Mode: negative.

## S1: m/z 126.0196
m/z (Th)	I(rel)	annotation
41.9981	2059	CNO- loss of C4H4O2
52.0189	309
82.0294	9999	C4H4NO- loss of CO2
Assignment: Ion formula C5H4NO3-; adduct and structure open. Confidence 1.00. RT = 431 s Energy setting: 35.

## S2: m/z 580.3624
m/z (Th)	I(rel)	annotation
78.9586	420	O3P-
224.0685	1011	C7H15NO5P-
281.2472	9999	C18H33O2-
506.3232	1493	C25H49NO7P- loss of C3H6O2
Assignment: Ion formula C28H55NO9P-; adduct and structure open. Class: Glycerophospholipids. Confidence 1.00. RT = 304 s Energy setting: 35.

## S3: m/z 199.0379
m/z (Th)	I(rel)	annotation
41.9981	8577
46.9682	3079	CCl-
47.0326	2981
57.0342	5111	C3H5O-
59.0135	9999	C2H3O2-
73.0292	5311	C3H5O2-
103.0397	6315	C4H7O3- loss of C2H5ClO2
111.9162	3811
135.0446	3602
155.1078	3197
Assignment: C6H12ClO5-; most likely C6H12O5 as [M+Cl]-. No structure assigned. Class: Organooxygen compounds. This ion alone may not settle the call. Confidence 0.93. RT = 318 s Energy setting: 35.

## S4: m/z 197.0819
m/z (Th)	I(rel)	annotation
41.0029	934	C2HO-
59.0134	9999	C2H3O2-
69.0342	573	C4H5O-
76.9696	526
83.0498	432	C5H7O-
111.0446	730	C6H7O2- loss of C4H6O2
119.0164	926
135.0809	716	C9H11O- loss of CH2O3
153.0914	1765	C9H13O2- loss of CO2
Assignment: C10H13O4-; most likely C10H14O4 as [M-H]-. No structure assigned. Confidence 0.98. RT = 395 s Energy setting: 35.

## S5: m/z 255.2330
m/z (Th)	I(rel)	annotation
59.0134	9999	C2H3O2-
Assignment: C16H31O2-; most likely C16H32O2 as [M-H]-. No structure assigned. Class: Fatty Acyls. Confidence 0.94. RT = 412 s Energy setting: 35.
Ranked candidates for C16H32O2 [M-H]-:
  Palmitic acid, CCCCCCCCCCCCCCCC(=O)O, p=0.30
  Tetradecyl acetate, CCCCCCCCCCCCCCOC(C)=O, p=0.07
  other, p=0.63

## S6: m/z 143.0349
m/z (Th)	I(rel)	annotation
41.0029	5375	C2HO-
43.0185	4436	C2H3O-
44.9978	4245	CHO2- loss of C5H6O2
57.0342	1920	C3H5O- loss of C3H2O3
59.0134	9999	C2H3O2- loss of C4H4O2
61.0177	6904
69.0342	2922	C4H5O- loss of C2H2O3
71.0134	8910	C3H3O2- loss of C3H4O2
85.0290	5102	C4H5O2- loss of C2H2O2
87.0083	1709	C3H3O3- loss of C3H4O
Assignment: Ion formula C6H7O4-; adduct and structure open. Confidence 1.00. RT = 432 s Energy setting: 35.

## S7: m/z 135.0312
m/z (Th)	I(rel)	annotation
65.0141	3120	C3HN2- loss of C2H2N2O
66.0094	1230
92.0249	9999	C4H2N3- loss of HNCO
135.0306	3015	C5H3N4O- (precursor)
Assignment: Ion formula C5H3N4O-; adduct and structure open. Class: Imidazopyrimidines. Confidence 1.00. RT = 258 s Energy setting: 35.

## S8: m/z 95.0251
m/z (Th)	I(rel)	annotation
40.0189	3706	C2H2N- loss of C2HNO
50.0032	766	C3N- loss of CH3NO
67.0298	9999	C3H3N2- loss of CO
76.9696	1692
79.9569	786
95.0246	8739	C4H3N2O- (precursor)
Assignment: C4H3N2O-; most likely C4H4N2O as [M-H]-. No structure assigned. Confidence 0.99. RT = 307 s Energy setting: 35.
Ranked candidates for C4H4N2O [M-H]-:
  1H-imidazole-5-carbaldehyde, O=Cc1cnc[nH]1, p=0.24
  2-Hydroxypyrazine, O=c1cncc[nH]1, p=0.03
  other, p=0.73

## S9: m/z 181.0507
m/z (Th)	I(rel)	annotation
41.9981	8876
44.9977	1500	CHO2-
59.0134	2685	C2H3O2-
72.9927	8031	C2HO3-
107.0498	1598	C7H7O- loss of C2H2O3
119.0496	7543	C8H7O- loss of CH2O3
134.0368	2700	C8H6O2-•
135.0445	9999	C8H7O2- loss of CH2O2
163.0394	4170	C9H7O3- loss of H2O
181.0499	2114	C9H9O4- (precursor)
Assignment: Ion formula C9H9O4-; adduct and structure open. Confidence 0.99. RT = 348 s Energy setting: 35.

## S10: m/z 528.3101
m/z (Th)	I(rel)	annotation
78.9586	1573	O3P-
152.9952	477	C3H6O5P-
168.0424	754	C4H11NO4P-
224.0685	2514	C7H15NO5P-
242.0790	735	C7H17NO6P-
259.2420	894	C19H31-
303.2320	9999	C20H31O2-
331.2631	677	C22H35O2-
528.3083	1401	C27H47NO7P- (precursor)
Assignment: Ion formula C27H47NO7P-; adduct and structure open. Class: Glycerophospholipids. Confidence 1.00. RT = 327 s Energy setting: 35.

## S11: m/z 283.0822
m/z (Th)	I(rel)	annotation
59.0134	3725	C2H3O2-
71.0135	1891	C3H3O2-
75.0084	2003	C2H3O3-
85.0291	4030	C4H5O2-
92.9276	1496
94.9246	1529
95.0135	1442	C5H3O2-
99.0084	1920	C4H3O3-
107.0498	9999	C7H7O-
113.0240	4074	C5H5O3-
Assignment: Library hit: P-cresol glucuronide; C13H16O7; [M-H]-; Cc1ccc(OC2OC(C(=O)O)C(O)C(O)C2O)cc1. Regioisomers cannot be ruled out by MS2. Class: Organooxygen compounds. RT = 369 s Energy setting: 35.

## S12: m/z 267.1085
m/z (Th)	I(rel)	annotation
57.0342	812	C3H5O-
73.0291	1411	C3H5O2-
103.0396	9999	C4H7O3-
Assignment: Ion formula C10H19O8-; adduct and structure open. Confidence 0.99. RT = 325 s Energy setting: 35.
Ranked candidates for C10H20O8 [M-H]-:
  CCC(O)C(=O)OCC(O)C(O)C(O)C(O)CO (in silico), p=0.14
  CC(O)CC(=O)OCC(O)C(O)C(O)C(O)CO, p=0.05
  CC(C)(O)C(=O)OCC(O)C(O)C(O)C(O)CO (in silico), p=0.04
  other, p=0.77

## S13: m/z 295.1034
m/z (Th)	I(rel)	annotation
71.0498	1144	C4H7O-
117.0551	9999	C5H9O3-
Assignment: Ion formula C11H19O9-; adduct and structure open. Confidence 0.96. RT = 234 s Energy setting: 35.

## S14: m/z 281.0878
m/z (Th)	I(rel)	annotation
57.0341	690	C3H5O-
59.0134	2247	C2H3O2-
71.0134	476	C3H3O2-
87.0083	1776	C3H3O3-
99.0083	419	C4H3O3-
103.0395	9999	C4H7O3-
Assignment: Ion formula C10H17O9-; adduct and structure open. Confidence 0.99. RT = 347 s Energy setting: 35.

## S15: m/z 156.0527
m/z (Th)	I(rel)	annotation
41.0142	411
41.9981	9999	CNO-
59.0134	8183
60.0168	3059
96.0200	774	C3H2N3O- loss of CH4N2O
113.0467	417
Assignment: C4H6N5O2-; most likely C4H7N5O2 as [M-H]-. No structure assigned. Confidence 0.96. RT = 404 s Energy setting: 35.
Ranked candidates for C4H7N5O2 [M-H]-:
  5-guanidinohydantoin, N=C(N)NC1NC(=O)NC1=O, p=0.06
  2,4-diamino-5-hydroxyimino-1,2-dihydropyrimidin-6-one, NC1=NC(N)NC(=O)C1=NO, p=0.05
  other, p=0.89

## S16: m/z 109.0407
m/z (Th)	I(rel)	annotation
40.0188	1273	C2H2N- loss of C3H3NO
50.0032	1218	C3N- loss of C2H5NO
52.0188	597	C3H2N- loss of C2H3NO
68.0138	5288	C3H2NO- loss of C2H3N
80.0375	1420	C4H4N2-•
81.0453	9999	C4H5N2- loss of CO
97.0402	2160
107.0245	1129
109.0401	7035	C5H5N2O- (precursor)
Assignment: Ion formula C5H5N2O-; adduct and structure open. Class: Azoles. Confidence 1.00. RT = 330 s Energy setting: 35.

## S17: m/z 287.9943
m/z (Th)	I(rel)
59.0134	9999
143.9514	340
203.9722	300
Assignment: No confident match or formula. RT = 235 s Energy setting: 35.

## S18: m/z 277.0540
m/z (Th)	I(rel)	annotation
68.9954	9999	CF3-
112.9850	9428	C2F3O2-
Assignment: C8H12F3O7-; most likely C6H12O5 as [M+CF3COO]-. No structure assigned. Class: Organooxygen compounds. This ion alone may not settle the call. Confidence 0.93. RT = 317 s Energy setting: 35.

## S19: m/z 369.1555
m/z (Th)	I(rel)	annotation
59.0134	2199	C2H3O2-
71.0134	1737	C3H3O2-
75.0083	1230	C2H3O3-
85.0290	2842	C4H5O2-
87.0083	834	C3H3O3-
95.0133	1174	C5H3O2-
99.0083	1459	C4H3O3-
113.0238	4875	C5H5O3-
193.1225	9999	C12H17O2-
369.1542	560	C18H25O8- (precursor)
Assignment: C18H25O8-; most likely C18H26O8 as [M-H]-. No structure assigned. Class: Organooxygen compounds. Confidence 0.99. RT = 346 s Energy setting: 35.

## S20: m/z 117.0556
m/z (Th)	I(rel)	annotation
59.0134	1540	C2H3O2- loss of C3H6O
71.0498	9999	C4H7O- loss of CH2O2
99.9253	4899
117.0551	4565	C5H9O3- (precursor)
Assignment: Ion formula C5H9O3-; adduct and structure open. Confidence 0.99. RT = 233 s Energy setting: 35.

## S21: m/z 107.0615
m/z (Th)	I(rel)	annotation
40.0189	423	C2H2N- loss of C4H5N
44.9978	366
50.0032	969	C3N- loss of C3H7N
91.0297	4462	C5H3N2- loss of CH4
93.0454	679	C5H5N2- loss of CH2
107.0609	9999	C6H7N2- (precursor)
Assignment: Ion formula C6H7N2-; adduct and structure open. Confidence 1.00. RT = 229 s Energy setting: 35.

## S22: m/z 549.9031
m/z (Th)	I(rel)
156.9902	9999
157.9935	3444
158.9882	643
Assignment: Unknown. RT = 413 s Energy setting: 35.

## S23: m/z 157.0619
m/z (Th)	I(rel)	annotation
40.0188	444	C2H2N-
41.9981	647	CNO-
58.0056	554
59.0134	9999	C2H3O2- loss of C4H6N2O
67.0298	2575	C3H3N2- loss of C3H6O3
81.0454	1742	C4H5N2- loss of C2H4O3
97.0401	537	C4H5N2O- loss of C2H4O2
107.0246	461	C5H3N2O- loss of CH6O2
109.0402	9989	C5H5N2O- loss of CH4O2
114.9334	688
Assignment: C6H9N2O3-; most likely C6H10N2O3 as [M-H]-. No structure assigned. Class: Azoles. Confidence 0.99. RT = 315 s Energy setting: 35.
Ranked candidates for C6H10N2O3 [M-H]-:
  1-(1H-imidazol-4-yl)propane-1,2,3-triol, OCC(O)C(O)c1c[nH]cn1, p=0.48
  1-(1H-pyrazol-4-yl)propane-1,2,3-triol, OCC(O)C(O)c1cn[nH]c1, p=0.04
  other, p=0.48

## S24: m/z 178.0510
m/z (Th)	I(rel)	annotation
41.9982	1286	CNO-
47.9813	752
59.0135	1577	C2H3O2-
75.8736	823
84.8933	792
134.0605	9999	C8H8NO- loss of CO2
178.0504	2278	C9H8NO3- (precursor)
Assignment: C9H8NO3-; most likely C9H9NO3 as [M-H]-. No structure assigned. Confidence 0.98. RT = 343 s Energy setting: 35.
Ranked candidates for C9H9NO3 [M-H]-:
  Hippuric acid, O=C(O)CNC(=O)c1ccccc1, p=0.16
  4-Acetamidobenzoic acid, CC(=O)Nc1ccc(C(=O)O)cc1, p=0.04
  other, p=0.80

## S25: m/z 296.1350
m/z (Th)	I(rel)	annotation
59.0134	1865	C2H3O2-
71.0134	890	C3H3O2-
74.0243	669	C2H4NO2-
89.0239	584	C3H5O3-
101.0239	320
113.0239	309
116.0348	928	C4H6NO3-
116.0711	9999	C5H10NO2-
Assignment: Best ion formula, uncertain: C11H22NO8-. Confidence 0.66. RT = 433 s Energy setting: 35.

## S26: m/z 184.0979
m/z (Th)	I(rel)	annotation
41.0030	1664	C2HO-
41.9981	1285	CNO-
57.0343	1561	C3H5O-
59.0135	4318	C2H3O2-
72.0451	6645	C3H6NO-
84.0450	4089	C4H6NO-
97.0655	915	C6H9O- loss of C3H5NO2
124.1215	1492
140.1078	1069	C8H14NO- loss of CO2
184.0972	9999	C9H14NO3- (precursor)
Assignment: Ion formula C9H14NO3-; adduct and structure open. Confidence 1.00. RT = 415 s Energy setting: 35.

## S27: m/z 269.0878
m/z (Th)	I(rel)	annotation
59.0134	346
89.0239	9999	C3H5O3-
Assignment: Ion formula C9H17O9-; adduct and structure open. Confidence 0.99. RT = 425 s Energy setting: 35.

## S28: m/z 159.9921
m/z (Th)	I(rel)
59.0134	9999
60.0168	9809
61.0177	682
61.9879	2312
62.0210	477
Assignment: Not annotated. RT = 412 s Energy setting: 35.

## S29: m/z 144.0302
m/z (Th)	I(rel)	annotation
41.9981	5375	CNO-
52.0188	752	C3H2N- loss of C2H4O4
61.9879	989
72.0451	1064	C3H6NO- loss of C2O3
82.0294	9999	C4H4NO- loss of CH2O3
126.0191	1111	C5H4NO3- loss of H2O
Assignment: C5H6NO4-; most likely C5H7NO4 as [M-H]-. No structure assigned. Confidence 0.95. RT = 432 s Energy setting: 35.
Ranked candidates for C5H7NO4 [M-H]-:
  4-hydroxy-5-oxopyrrolidine-2-carboxylic acid, O=C1NC(C(=O)O)CC1O, p=0.29
  alpha-Ketoglutaramate, NC(=O)CCC(=O)C(=O)O, p=0.06
  4-oxoglutaramic acid, NC(=O)C(=O)CCC(=O)O, p=0.03
  other, p=0.62

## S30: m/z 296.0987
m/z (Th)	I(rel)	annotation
72.0450	575	C3H6NO-
74.0243	8363	C2H4NO2-
116.0347	9999	C4H6NO3-
Assignment: Best ion formula, uncertain: C10H18NO9-. Confidence 0.68. RT = 428 s Energy setting: 35.

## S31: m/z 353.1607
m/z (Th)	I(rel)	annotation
59.0134	2146	C2H3O2-
71.0135	1549	C3H3O2-
75.0084	770	C2H3O3-
85.0291	2541	C4H5O2-
87.0083	709	C3H3O3-
95.0134	1079	C5H3O2-
99.0083	1338	C4H3O3-
113.0239	4292	C5H5O3-
117.0188	472	C4H5O4-
177.1278	9999	C12H17O-
Assignment: C18H25O7-; most likely C18H26O7 as [M-H]-. No structure assigned. Class: Organooxygen compounds. Confidence 0.98. RT = 311 s Energy setting: 35.
Ranked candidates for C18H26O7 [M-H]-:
  Propofol .beta.-Glucuronide, CC(C)c1cccc(C(C)C)c1OC1OC(C(=O)O)C(O)C(O)C1O, p=0.50
  CCCCCCc1ccc(OC2OC(C(=O)O)C(O)C(O)C2O)cc1 (in silico), p=0.03
  other, p=0.47

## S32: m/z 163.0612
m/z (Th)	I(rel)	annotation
41.0029	2112	C2HO-
43.0185	2722	C2H3O-
55.0185	4902	C3H3O-
57.0342	3420	C3H5O-
59.0134	9999	C2H3O2-
71.0134	6284	C3H3O2- loss of C3H8O3
73.0291	2362	C3H5O2- loss of C3H6O3
83.0134	2396	C4H3O2- loss of C2H8O3
85.0290	2104	C4H5O2- loss of C2H6O3
101.0239	5922	C4H5O3- loss of C2H6O2
Assignment: Ion formula C6H11O5-; adduct and structure open. Class: Organooxygen compounds. Confidence 1.00. RT = 322 s Energy setting: 35.

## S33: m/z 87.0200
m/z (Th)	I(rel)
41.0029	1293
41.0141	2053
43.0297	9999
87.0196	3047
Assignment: Ion formula C2H3N2O2-; adduct and structure open. Class: Carboxylic acids and derivatives. Confidence 0.99. RT = 416 s Energy setting: 35.

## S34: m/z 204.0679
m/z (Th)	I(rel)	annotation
59.0134	3708	C2H3O2-
72.9927	5947	C2HO3-
83.9304	1781
116.0500	9999	C8H6N- loss of C3H4O3
128.0499	5976	C9H6N- loss of C2H4O3
130.0656	7055	C9H8N- loss of C2H2O3
142.0656	5620	C10H8N- loss of CH2O3
158.0605	9940	C10H8NO- loss of CH2O2
186.0552	1649	C11H8NO2- loss of H2O
204.0658	4052	C11H10NO3- (precursor)
Assignment: Ion formula C11H10NO3-; adduct and structure open. Class: Indoles and derivatives. Confidence 0.92. RT = 264 s Energy setting: 35.

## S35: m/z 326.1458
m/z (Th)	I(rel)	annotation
57.0342	413	C3H5O-
128.0712	1134	C6H10NO2-
146.0816	9999	C6H12NO3-
Assignment: Ion formula C12H24NO9-; adduct and structure open. Confidence 0.98. RT = 433 s Energy setting: 35.

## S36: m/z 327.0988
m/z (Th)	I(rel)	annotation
92.9275	554
94.9246	391
106.0657	9999	C7H8N-
120.0449	524	C7H6NO-
132.0450	363
150.0554	1715	C8H8NO2-
194.0452	344
212.1073	325
221.1075	709	C15H13N2-
239.1183	1606	C15H15N2O- loss of C2O4
Assignment: Best ion formula, uncertain: C17H15N2O5-. Confidence 0.51. RT = 376 s Energy setting: 35.

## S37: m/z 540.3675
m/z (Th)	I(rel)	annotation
78.9586	7353	O3P-
168.0424	4548	C4H11NO4P-
224.0685	1100	C7H15NO5P-
241.2165	9877	C15H29O2-
255.2320	727	C16H31O2-
377.2449	1908	C19H38O5P-
466.2934	1495
466.3291	9999	C23H49NO6P- loss of C3H6O2
Assignment: Precursor ion composition C26H55NO8P-; no structure assigned. RT = 331 s Energy setting: 35.

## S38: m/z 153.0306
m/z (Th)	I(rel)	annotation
41.9981	9999	CNO-
82.0294	317
92.9275	459
94.9246	1003
110.0242	443	C5H4NO2- loss of HNCO
Assignment: Ion formula C6H5N2O3-; adduct and structure open. Confidence 0.99. RT = 380 s Energy setting: 35.

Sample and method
Organism or sample type: Homo sapiens
Mass spectrometer: Thermo Orbitrap Fusion Lumos Tribrid
Time: day 28 after CAR T infusion
Clinical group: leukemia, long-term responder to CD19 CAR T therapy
Material: bone marrow serum
Treatment: CD19 CAR T cell therapy
Method: HILIC negative
Run details: sample source: Bone marrow serum
Title: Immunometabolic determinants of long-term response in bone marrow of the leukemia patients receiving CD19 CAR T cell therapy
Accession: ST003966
